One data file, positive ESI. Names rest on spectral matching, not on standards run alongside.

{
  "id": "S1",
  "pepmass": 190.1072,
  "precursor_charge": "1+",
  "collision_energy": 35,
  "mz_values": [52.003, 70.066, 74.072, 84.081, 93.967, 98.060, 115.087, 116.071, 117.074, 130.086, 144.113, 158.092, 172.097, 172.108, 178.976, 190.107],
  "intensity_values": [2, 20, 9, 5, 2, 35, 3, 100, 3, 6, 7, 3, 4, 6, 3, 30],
  "ion": ["", "C4H8N+ (loss of C4H8O4)", "", "C5H10N+ (loss of C3H6O4)", "", "C5H8NO+ (loss of C3H8O3)", "", "C5H10NO2+ (loss of C3H6O2)", "", "C6H12NO2+ (loss of C2H4O2)", "", "", "C8H14NO3+ (loss of H2O)", "", "", "C8H16NO4+ precursor"]
}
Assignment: The ion is C8H16NO4+. Estimated probability 0.99. Elutes at 932 s.

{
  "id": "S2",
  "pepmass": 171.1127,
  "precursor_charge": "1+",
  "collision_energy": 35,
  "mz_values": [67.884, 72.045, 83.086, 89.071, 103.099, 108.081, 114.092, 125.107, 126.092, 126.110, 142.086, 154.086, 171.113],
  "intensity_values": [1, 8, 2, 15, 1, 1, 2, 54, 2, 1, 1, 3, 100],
  "ion": ["", "C3H6NO+ (loss of C5H9NO)", "C6H11+ (loss of C2H4N2O2)", "C3H9N2O+ (loss of C5H6O)", "", "", "", "C7H13N2+ (loss of CH2O2)", "", "", "", "C8H12NO2+ (loss of NH3)", "C8H15N2O2+ precursor"]
}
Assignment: The ion is C8H15N2O2+. Estimated probability 0.99. Elutes at 930 s.

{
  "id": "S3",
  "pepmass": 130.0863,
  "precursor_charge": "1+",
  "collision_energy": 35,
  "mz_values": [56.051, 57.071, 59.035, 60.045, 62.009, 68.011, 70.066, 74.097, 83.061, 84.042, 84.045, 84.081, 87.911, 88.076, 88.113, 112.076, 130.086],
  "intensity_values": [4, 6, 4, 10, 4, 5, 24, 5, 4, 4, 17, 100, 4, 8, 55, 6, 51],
  "ion": ["C3H6N+ (loss of C3H6O2)", "C4H9+ (loss of C2H3NO2)", "", "C2H6NO+ (loss of C4H6O)", "", "", "C4H8N+ (loss of C2H4O2)", "C4H12N+ (loss of C2O2)", "", "", "C4H6NO+ (loss of C2H6O)", "C5H10N+ (loss of CH2O2)", "", "C4H10NO+ (loss of C2H2O)", "", "C6H10NO+ (loss of H2O)", "C6H12NO2+ precursor"]
}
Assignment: The ion is C6H12NO2+. Estimated probability 1.00. Elutes at 929 s.

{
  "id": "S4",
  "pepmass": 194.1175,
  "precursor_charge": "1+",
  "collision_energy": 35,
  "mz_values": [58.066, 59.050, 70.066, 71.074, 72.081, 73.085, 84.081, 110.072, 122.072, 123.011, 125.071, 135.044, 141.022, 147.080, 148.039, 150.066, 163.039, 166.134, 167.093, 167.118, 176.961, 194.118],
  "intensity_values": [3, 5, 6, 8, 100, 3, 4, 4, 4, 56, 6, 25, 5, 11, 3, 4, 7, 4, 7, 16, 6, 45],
  "ion": ["", "C3H7O+ (loss of C8H9NO)", "C4H8N+ (loss of C7H8O2)", "", "C4H10N+ (loss of C7H6O2)", "", "", "", "", "", "", "C8H7O2+ (loss of C3H9N)", "", "C10H11O+ (loss of CH5NO)", "", "", "", "", "", "", "", "C11H16NO2+ precursor"]
}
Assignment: The ion is C11H16NO2+. Estimated probability 0.99. Elutes at 928 s.
Candidates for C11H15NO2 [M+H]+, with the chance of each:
3,4-Methylenedioxy-N-methylamphetamine (MDMA), CNC(C)Cc1ccc2c(c1)OCO2 27%
1,3-Benzodioxolylbutanamine, CCC(N)Cc1ccc2c(c1)OCO2 6%
none of these 67%

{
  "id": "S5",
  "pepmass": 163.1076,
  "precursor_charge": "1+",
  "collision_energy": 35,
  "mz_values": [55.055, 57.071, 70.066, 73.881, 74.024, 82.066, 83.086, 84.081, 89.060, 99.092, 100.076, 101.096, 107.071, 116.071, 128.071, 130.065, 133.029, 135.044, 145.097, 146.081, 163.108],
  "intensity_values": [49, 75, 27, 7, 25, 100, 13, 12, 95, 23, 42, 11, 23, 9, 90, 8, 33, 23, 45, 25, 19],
  "ion": ["C4H7+ (loss of C2H8N2O3)", "C4H9+ (loss of C2H6N2O3)", "C4H8N+ (loss of C2H7NO3)", "", "C2H4NO2+ (loss of C4H11NO)", "C5H8N+ (loss of CH7NO3)", "", "C5H10N+ (loss of CH5NO3)", "C4H9O2+ (loss of C2H6N2O)", "C5H11N2+ (loss of CH2O2 + H2O)", "C5H10NO+ (loss of CH5NO2)", "", "C4H11O3+ (loss of C2H4N2)", "C5H10NO2+ (loss of CH5NO)", "C6H10NO2+ (loss of H2O + NH3)", "", "", "", "C6H13N2O2+ (loss of H2O)", "C6H12NO3+ (loss of NH3)", "C6H15N2O3+ precursor"]
}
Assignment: Ion C6H15N2O3+, likely [M+H]+ of C6H14N2O3; structure open. Likely class: Carboxylic acids and derivatives. Estimated probability 0.99. Elutes at 931 s.
Candidates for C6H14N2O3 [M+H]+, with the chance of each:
5-hydroxylysine, NCC(O)CCC(N)C(=O)O 44%
2,6-diamino-6-hydroxyhexanoic acid, NC(O)CCCC(N)C(=O)O 13%
4-hydroxylysine, NCCC(O)CC(N)C(=O)O 5%
none of these 38%

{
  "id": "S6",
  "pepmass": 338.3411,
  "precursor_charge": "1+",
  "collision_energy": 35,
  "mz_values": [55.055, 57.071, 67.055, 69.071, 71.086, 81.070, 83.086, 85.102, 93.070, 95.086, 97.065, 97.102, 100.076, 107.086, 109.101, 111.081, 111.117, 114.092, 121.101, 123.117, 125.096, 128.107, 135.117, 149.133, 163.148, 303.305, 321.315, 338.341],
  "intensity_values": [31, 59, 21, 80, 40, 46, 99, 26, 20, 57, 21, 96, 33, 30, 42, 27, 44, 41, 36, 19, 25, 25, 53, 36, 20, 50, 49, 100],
  "ion": ["C4H7+", "C4H9+", "C5H7+", "C5H9+", "C5H11+", "C6H9+", "C6H11+", "C6H13+", "C7H9+", "C7H11+", "C6H9O+", "C7H13+", "C5H10NO+", "C8H11+", "C8H13+", "C7H11O+", "C8H15+", "C6H12NO+", "C9H13+", "C9H15+", "C8H13O+", "C7H14NO+", "C10H15+", "C11H17+ (loss of C11H27NO)", "C12H19+ (loss of C10H25NO)", "C22H39+ (loss of H2O + NH3)", "C22H41O+ (loss of NH3)", "C22H44NO+ precursor"]
}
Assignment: The ion is C22H44NO+. Estimated probability 1.00. Elutes at 929 s.

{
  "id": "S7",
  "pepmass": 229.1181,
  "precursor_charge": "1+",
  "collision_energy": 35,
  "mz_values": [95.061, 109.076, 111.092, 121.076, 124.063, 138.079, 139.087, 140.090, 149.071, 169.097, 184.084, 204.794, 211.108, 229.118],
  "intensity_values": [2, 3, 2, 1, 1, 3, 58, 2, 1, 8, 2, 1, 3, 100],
  "ion": ["C5H7N2+ (loss of C5H10O4)", "C6H9N2+ (loss of C4H8O4)", "", "", "", "", "C7H11N2O+ (loss of C3H6O3)", "", "", "C8H13N2O2+ (loss of C2H4O2)", "", "", "C10H15N2O3+ (loss of H2O)", "C10H17N2O4+ precursor"]
}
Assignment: The ion is C10H17N2O4+. Estimated probability 0.99. Elutes at 932 s.

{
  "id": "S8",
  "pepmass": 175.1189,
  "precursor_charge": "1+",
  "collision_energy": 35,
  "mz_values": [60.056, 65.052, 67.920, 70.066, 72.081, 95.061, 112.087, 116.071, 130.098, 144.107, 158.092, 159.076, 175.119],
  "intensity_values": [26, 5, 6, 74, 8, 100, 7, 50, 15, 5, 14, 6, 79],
  "ion": ["", "", "", "C4H8N+ (loss of C2H7N3O2)", "C4H10N+ (loss of C2H5N3O2)", "C5H7N2+ (loss of CH8N2O2)", "C5H10N3+ (loss of CH5NO2)", "C5H10NO2+ (loss of CH5N3)", "C5H12N3O+ (loss of CH3NO)", "", "C6H12N3O2+ (loss of NH3)", "", "C6H15N4O2+ precursor"]
}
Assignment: The ion is C6H15N4O2+. Estimated probability 1.00. Elutes at 929 s.

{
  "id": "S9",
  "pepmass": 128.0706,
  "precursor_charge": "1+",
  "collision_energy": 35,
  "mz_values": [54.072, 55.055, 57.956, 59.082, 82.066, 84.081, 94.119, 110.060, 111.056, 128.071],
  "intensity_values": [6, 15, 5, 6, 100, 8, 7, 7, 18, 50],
  "ion": ["", "C4H7+ (loss of C2H3NO2)", "", "", "C5H8N+ (loss of CH2O2)", "C5H10N+ (loss of CO2)", "", "C6H8NO+ (loss of H2O)", "", "C6H10NO2+ precursor"]
}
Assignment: The ion is C6H10NO2+. Estimated probability 1.00. Elutes at 929 s.

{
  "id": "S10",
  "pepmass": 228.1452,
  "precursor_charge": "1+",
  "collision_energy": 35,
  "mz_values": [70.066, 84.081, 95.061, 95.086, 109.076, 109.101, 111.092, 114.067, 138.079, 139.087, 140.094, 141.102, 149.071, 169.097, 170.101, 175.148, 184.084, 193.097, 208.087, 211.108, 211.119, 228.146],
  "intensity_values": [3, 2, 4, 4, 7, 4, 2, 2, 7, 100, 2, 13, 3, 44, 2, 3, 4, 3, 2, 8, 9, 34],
  "ion": ["", "", "", "", "C6H9N2+ (loss of C3H9N3O2)", "", "", "", "", "C7H11N2O+ (loss of C2H7N3O)", "", "C7H13N2O+ (loss of C2H5N3O)", "", "C8H13N2O2+ (loss of CH5N3)", "", "", "C6H10N5O2+ (loss of C3H8)", "", "", "", "C9H15N4O2+ (loss of NH3)", "C9H18N5O2+ precursor"]
}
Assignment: Best ion formula, uncertain: C9H18N5O2+. Estimated probability 0.58. Elutes at 933 s.

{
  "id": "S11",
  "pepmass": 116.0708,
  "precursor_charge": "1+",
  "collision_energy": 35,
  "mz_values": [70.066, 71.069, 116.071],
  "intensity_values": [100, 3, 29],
  "ion": ["C4H8N+ (loss of CH2O2)", "", "C5H10NO2+ precursor"]
}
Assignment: The ion is C5H10NO2+. Possibly formed in the source. Estimated probability 1.00. Elutes at 930 s.

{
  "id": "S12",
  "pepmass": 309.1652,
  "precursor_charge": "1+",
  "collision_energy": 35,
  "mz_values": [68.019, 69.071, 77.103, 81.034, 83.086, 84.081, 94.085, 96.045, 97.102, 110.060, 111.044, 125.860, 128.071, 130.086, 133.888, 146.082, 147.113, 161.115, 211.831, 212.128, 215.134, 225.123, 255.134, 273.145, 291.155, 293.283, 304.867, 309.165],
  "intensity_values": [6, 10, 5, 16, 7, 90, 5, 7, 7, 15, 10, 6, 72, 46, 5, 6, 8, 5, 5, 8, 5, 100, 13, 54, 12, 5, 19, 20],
  "ion": ["", "", "", "C5H5O+", "", "C5H10N+", "", "C5H6NO+", "", "C6H8NO+ (loss of C6H17NO6)", "C6H7O2+ (loss of C6H18N2O5)", "", "C6H10NO2+ (loss of C6H15NO5)", "C6H12NO2+ (loss of C6H13NO5)", "", "C6H12NO3+ (loss of C6H13NO4)", "C6H15N2O2+ (loss of C6H10O5)", "", "", "", "", "C11H17N2O3+ (loss of CH8O4)", "C12H19N2O4+ (loss of 3 H2O)", "C12H21N2O5+ (loss of 2 H2O)", "", "", "", "C12H25N2O7+ precursor"]
}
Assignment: C12H24N2O7, [M+H]+: fructosyl-lysine or an isomer (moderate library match). C(O)(C(O)CO)C(O)C(=O)CNCCCCC(N)C(=O)O. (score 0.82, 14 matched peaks). Elutes at 933 s.

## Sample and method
Organism: Bacteroides fragilis
Instrument: Thermo Q-Exactive HF
Preparation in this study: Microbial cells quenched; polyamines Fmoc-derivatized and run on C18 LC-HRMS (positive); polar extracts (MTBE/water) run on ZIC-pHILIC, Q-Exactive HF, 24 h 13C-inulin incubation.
Time: 24 h
Method: HILIC-HRMS
Treatment: 13C-labelled inulin tracer
Material: microbial cells
Strain: ATCC 25285
Dataset: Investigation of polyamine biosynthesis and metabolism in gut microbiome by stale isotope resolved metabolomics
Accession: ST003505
